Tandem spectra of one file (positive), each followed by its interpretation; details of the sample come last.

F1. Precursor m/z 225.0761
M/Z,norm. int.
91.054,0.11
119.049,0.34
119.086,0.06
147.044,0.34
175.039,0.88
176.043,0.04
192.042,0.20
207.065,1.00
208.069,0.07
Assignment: [M+H]+ of Sinapic acid (C11H12O5); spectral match. COc1cc(C=CC(=O)O)cc(OC)c1O. Class: Phenylpropanoids and polyketides / Cinnamic acids and derivatives. Eluted at 173 s.
Peaks:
  91.054 C7H7+ benzyl/tropylium
  119.049 C8H7O+
  147.044 C9H7O2+ coumaroyl acylium
  175.039 C10H7O3+ (loss of CH6O2)
  192.042 C10H8O4+•
  207.065 C11H11O4+ (loss of H2O)

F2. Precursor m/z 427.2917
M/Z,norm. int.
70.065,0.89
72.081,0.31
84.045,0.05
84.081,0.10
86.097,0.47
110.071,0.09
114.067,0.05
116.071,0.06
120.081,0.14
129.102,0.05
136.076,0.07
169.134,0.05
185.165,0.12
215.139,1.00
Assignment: C21H39N4O5+; most likely C21H38N4O5 as [M+H]+. No structure assigned. Likely class: Polypeptides. Confidence 0.97. Eluted at 168 s.
Possible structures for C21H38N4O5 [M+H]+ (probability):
  CC(C)CC(NC(=O)C(N)C(C)C)C(=O)N1CCCC1C(=O)NC(C(=O)O)C(C)C 15%
  CCC(C)C(NC(=O)C(N)C(C)C)C(=O)N1CCCC1C(=O)NC(C(=O)O)C(C)C (in silico) 7%
  something else 78%
Peaks:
  70.065 C4H8N+
  72.081 C4H10N+
  84.045 C4H6NO+
  84.081 C5H10N+
  86.097 C5H12N+
  110.071 C5H8N3+
  114.067 C4H8N3O+
  116.071 C5H10NO2+
  120.081 C8H10N+
  129.102 C6H13N2O+
  136.076 C8H10NO+
  169.134 C9H17N2O+
  185.165 C10H21N2O+
  215.139 C10H19N2O3+

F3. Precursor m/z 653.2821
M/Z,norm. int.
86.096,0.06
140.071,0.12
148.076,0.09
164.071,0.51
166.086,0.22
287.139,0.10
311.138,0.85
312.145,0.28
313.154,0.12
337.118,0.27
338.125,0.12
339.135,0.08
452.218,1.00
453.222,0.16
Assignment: Formula C36H39F3N2O6 ([M+H]+), rings plus double bonds: 17. No structure assigned. Eluted at 173 s.
Peaks:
  86.096 C5H12N+
  140.071 C7H10NO2+
  148.076 C9H10NO+
  164.071 C9H10NO2+
  166.086 C9H12NO2+
  287.139 C16H19N2O3+
  312.145 C15H22NO6+
  337.118 C19H17N2O4+

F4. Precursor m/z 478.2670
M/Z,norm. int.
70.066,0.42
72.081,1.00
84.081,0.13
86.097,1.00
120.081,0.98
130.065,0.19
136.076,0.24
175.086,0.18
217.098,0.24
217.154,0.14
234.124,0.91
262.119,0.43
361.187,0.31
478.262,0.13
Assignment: C23H36N5O6+; most likely C23H35N5O6 as [M+H]+. No structure assigned. Likely class: Polypeptides. Confidence 0.95. Eluted at 179 s.
Possible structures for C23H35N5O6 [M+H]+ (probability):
  CC(C)C(NC(=O)C(NC(=O)C(Cc1ccccc1)NC(=O)C(N)CC(N)=O)C(C)C)C(=O)O (in silico) 22%
  something else 78%
Peaks:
  70.066 C4H8N+
  72.081 C4H10N+
  84.081 C5H10N+
  86.097 C5H12N+
  120.081 C8H10N+
  130.065 C9H8N+
  136.076 C8H10NO+
  175.086 C10H11N2O+
  217.098 C12H13N2O2+
  217.154 C10H21N2O3+
  234.124 C12H16N3O2+
  262.119 C13H16N3O3+
  361.187 C18H25N4O4+
  478.262 precursor

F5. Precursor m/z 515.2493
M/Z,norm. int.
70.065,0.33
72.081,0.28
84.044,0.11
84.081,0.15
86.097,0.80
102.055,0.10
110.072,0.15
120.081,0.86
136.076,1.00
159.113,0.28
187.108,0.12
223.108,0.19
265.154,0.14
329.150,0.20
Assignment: C26H35N4O7+; most likely C26H34N4O7 as [M+H]+. No structure assigned. Likely class: Polypeptides. Confidence 0.95. Eluted at 180 s.
Possible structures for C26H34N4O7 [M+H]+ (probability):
  CC(C)C(NC(=O)C(Cc1ccccc1)NC(=O)C(CO)NC(=O)C(N)Cc1ccc(O)cc1)C(=O)O (in silico) 7%
  CC(C)C(NC(=O)C(Cc1ccccc1)NC(=O)C(Cc1ccc(O)cc1)NC(=O)C(N)CO)C(=O)O (in silico) 5%
  something else 88%
Peaks:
  70.065 C4H8N+
  72.081 C4H10N+
  84.044 C4H6NO+
  84.081 C5H10N+
  86.097 C5H12N+
  102.055 C4H8NO2+
  110.072 C5H8N3+
  120.081 C8H10N+
  136.076 C8H10NO+
  159.113 C7H15N2O2+
  187.108 C8H15N2O3+
  223.108 C11H15N2O3+
  265.154 C14H21N2O3+
  329.150 C18H21N2O4+

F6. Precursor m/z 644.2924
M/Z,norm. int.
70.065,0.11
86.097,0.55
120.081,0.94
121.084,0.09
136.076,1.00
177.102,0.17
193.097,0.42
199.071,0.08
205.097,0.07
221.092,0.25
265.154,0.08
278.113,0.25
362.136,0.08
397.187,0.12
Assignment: C31H42N5O10+; most likely C31H41N5O10 as [M+H]+. No structure assigned. Confidence 0.92. Eluted at 183 s.
Peaks:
  70.065 C4H8N+
  86.097 C5H12N+
  120.081 C8H10N+
  136.076 C8H10NO+
  177.102 C10H13N2O+
  193.097 C10H13N2O2+
  199.071 C8H11N2O4+
  205.097 C11H13N2O2+
  221.092 C11H13N2O3+
  265.154 C14H21N2O3+
  278.113 C13H16N3O4+
  362.136 C17H20N3O6+

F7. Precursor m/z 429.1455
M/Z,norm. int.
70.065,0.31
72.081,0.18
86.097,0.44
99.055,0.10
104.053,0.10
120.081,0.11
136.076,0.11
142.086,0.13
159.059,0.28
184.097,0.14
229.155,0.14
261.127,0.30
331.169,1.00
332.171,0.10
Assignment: C15H30N2O8PS+; most likely C15H29N2O8PS as [M+H]+. No structure assigned. Likely class: Carboxylic acids and derivatives. Confidence 0.92. Eluted at 171 s.
Possible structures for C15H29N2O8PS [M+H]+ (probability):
  butanoyl-4'-phosphopantetheine, CCCC(=O)SCCNC(=O)CCNC(=O)C(O)C(C)(C)COP(=O)(O)O 48%
  something else 52%
Peaks:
  70.065 C4H8N+
  72.081 C4H10N+
  86.097 C5H12N+
  99.055 C4H7N2O+
  104.053 C4H10NS+
  120.081 C8H10N+
  136.076 C8H10NO+
  142.086 C7H12NO2+
  159.059 C6H11N2OS+
  184.097 C9H14NO3+
  229.155 C11H21N2O3+
  331.169 C15H27N2O4S+ (loss of H3PO4)

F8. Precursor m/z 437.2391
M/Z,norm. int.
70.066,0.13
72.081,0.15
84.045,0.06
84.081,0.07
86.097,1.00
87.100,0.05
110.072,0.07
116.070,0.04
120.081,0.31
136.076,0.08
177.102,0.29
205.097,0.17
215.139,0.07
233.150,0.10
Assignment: C21H33N4O6+; most likely C21H32N4O6 as [M+H]+. No structure assigned. Likely class: Polypeptides. Confidence 0.93. Eluted at 168 s.
Peaks:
  70.066 C4H8N+
  72.081 C4H10N+
  84.045 C4H6NO+
  84.081 C5H10N+
  86.097 C5H12N+
  110.072 C5H8N3+
  116.070 C5H10NO2+
  120.081 C8H10N+
  136.076 C8H10NO+
  177.102 C10H13N2O+
  205.097 C11H13N2O2+
  215.139 C10H19N2O3+
  233.150 C10H21N2O4+
